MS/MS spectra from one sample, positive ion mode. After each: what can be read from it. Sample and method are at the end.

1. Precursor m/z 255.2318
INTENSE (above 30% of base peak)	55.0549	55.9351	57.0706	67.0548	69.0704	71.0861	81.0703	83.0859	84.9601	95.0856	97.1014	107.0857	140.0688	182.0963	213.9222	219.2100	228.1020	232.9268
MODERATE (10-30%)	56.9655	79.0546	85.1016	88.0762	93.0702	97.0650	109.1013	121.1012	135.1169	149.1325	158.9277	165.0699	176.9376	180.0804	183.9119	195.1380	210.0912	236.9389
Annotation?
Composition C16H31O2+; not identified further. Class: Fatty Acyls. Elutes at 442 s.
Peak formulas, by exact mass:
- 135.1169: C10H15+
- 121.1012: C9H13+
- 109.1013: C8H13+
- 107.0857: C8H11+
- 97.1014: C7H13+
- 97.0650: C6H9O+
- 95.0856: C7H11+
- 93.0702: C7H9+
- 85.1016: C6H13+
- 83.0859: C6H11+
- 81.0703: C6H9+
- 79.0546: C6H7+
- 71.0861: C5H11+
- 69.0704: C5H9+
- 67.0548: C5H7+
- 57.0706: C4H9+
- 55.0549: C4H7+

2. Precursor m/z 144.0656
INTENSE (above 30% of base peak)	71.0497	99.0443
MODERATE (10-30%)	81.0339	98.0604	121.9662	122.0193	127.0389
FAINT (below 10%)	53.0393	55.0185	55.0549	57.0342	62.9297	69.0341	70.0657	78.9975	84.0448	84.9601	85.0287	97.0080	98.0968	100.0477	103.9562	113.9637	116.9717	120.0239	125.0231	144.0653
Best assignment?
Composition C6H10NO3+; not identified further. Elutes at 426 s.
Ranked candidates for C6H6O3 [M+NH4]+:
- 3-hydroxy-5-methylfuran-2-carbaldehyde, Cc1cc(O)c(C=O)o1 (0.08)
- 2-methyl-5-methylenefuran-3,4-dione, C=C1OC(C)C(=O)C1=O (0.07)
- not listed (0.85)
Peak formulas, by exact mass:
- 144.0653: precursor
- 127.0389: C6H7O3+ (NH3 lost)
- 99.0443: C5H7O2+ (CH3NO lost)
- 85.0287: C4H5O2+ (C2H5NO lost)
- 81.0339: C5H5O+ (CH5NO2 lost)
- 71.0497: C4H7O+ (C2H3NO2 lost)
- 55.0185: C3H3O+ (C3H7NO2 lost)
- 53.0393: C4H5+ (C2H5NO3 lost)

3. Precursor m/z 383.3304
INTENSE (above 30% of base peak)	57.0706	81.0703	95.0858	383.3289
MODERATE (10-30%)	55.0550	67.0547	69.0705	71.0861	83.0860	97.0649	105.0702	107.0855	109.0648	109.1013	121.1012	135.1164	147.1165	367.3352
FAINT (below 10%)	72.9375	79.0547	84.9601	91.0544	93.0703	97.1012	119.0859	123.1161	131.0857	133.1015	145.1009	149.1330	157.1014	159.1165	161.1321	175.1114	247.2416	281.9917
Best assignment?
Unknown. Elutes at 435 s.

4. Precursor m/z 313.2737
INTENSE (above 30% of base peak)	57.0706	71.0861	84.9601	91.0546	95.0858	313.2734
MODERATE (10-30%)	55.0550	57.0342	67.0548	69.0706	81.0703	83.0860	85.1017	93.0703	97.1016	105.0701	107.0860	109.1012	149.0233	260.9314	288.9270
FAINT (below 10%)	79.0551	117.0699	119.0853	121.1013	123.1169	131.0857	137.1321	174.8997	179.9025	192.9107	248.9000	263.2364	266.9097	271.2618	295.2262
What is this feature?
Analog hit: MG 22:0 | [M+H-H2O]+ | delta -84.0939 | -C6H12. 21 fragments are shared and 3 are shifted. That gives C19H37O3+. The link is tentative. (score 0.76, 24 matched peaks). Elutes at 429 s.
Peak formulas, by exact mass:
- 313.2734: precursor
- 137.1321: C10H17+
- 131.0857: C10H11+
- 123.1169: C9H15+
- 121.1013: C9H13+
- 119.0853: C9H11+
- 109.1012: C8H13+
- 107.0860: C8H11+
- 105.0701: C8H9+
- 97.1016: C7H13+
- 95.0858: C7H11+
- 93.0703: C7H9+
- 91.0546: C7H7+
- 85.1017: C6H13+
- 83.0860: C6H11+
- 81.0703: C6H9+
- 79.0551: C6H7+
- 71.0861: C5H11+
- 69.0706: C5H9+
- 67.0548: C5H7+
- 57.0706: C4H9+
- 57.0342: C3H5O+
- 55.0550: C4H7+

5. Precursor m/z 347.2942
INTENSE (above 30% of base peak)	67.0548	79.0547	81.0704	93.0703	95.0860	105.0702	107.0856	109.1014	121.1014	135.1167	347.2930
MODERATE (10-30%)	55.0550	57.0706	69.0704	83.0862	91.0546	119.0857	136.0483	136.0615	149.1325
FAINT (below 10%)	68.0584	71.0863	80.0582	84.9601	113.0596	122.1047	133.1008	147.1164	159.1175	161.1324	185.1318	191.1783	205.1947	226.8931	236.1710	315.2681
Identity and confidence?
No annotation. Elutes at 439 s.

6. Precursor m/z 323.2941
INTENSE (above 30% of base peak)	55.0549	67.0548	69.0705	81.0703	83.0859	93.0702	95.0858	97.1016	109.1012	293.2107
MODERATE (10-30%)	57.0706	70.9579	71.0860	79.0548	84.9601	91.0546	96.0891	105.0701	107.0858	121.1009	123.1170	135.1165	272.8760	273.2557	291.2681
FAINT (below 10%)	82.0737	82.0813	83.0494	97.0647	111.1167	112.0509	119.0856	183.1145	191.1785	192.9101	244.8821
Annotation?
Composition C21H39O2+; not identified further. Elutes at 445 s.
Peak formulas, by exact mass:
- 291.2681: C20H35O+ (CH4O lost)
- 135.1165: C10H15+
- 123.1170: C9H15+
- 121.1009: C9H13+
- 119.0856: C9H11+
- 111.1167: C8H15+
- 109.1012: C8H13+
- 107.0858: C8H11+
- 105.0701: C8H9+
- 97.1016: C7H13+
- 97.0647: C6H9O+
- 95.0858: C7H11+
- 93.0702: C7H9+
- 91.0546: C7H7+
- 83.0859: C6H11+
- 83.0494: C5H7O+
- 81.0703: C6H9+
- 79.0548: C6H7+
- 71.0860: C5H11+
- 69.0705: C5H9+
- 67.0548: C5H7+
- 57.0706: C4H9+
- 55.0549: C4H7+

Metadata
Source: Mus musculus
Mass spectrometer: Q Exactive Plus
Study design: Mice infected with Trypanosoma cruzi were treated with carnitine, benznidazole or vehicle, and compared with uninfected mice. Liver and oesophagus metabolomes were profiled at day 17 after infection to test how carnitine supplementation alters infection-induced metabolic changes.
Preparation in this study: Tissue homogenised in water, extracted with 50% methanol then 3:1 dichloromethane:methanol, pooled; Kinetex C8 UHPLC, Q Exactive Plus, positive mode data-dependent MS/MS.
Health: acute Chagas disease
Time: 17 days after infection
Material: oesophagus
Method: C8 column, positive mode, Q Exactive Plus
Treatment: infected, vehicle (water)
Strain: C3H/HeJ
Title: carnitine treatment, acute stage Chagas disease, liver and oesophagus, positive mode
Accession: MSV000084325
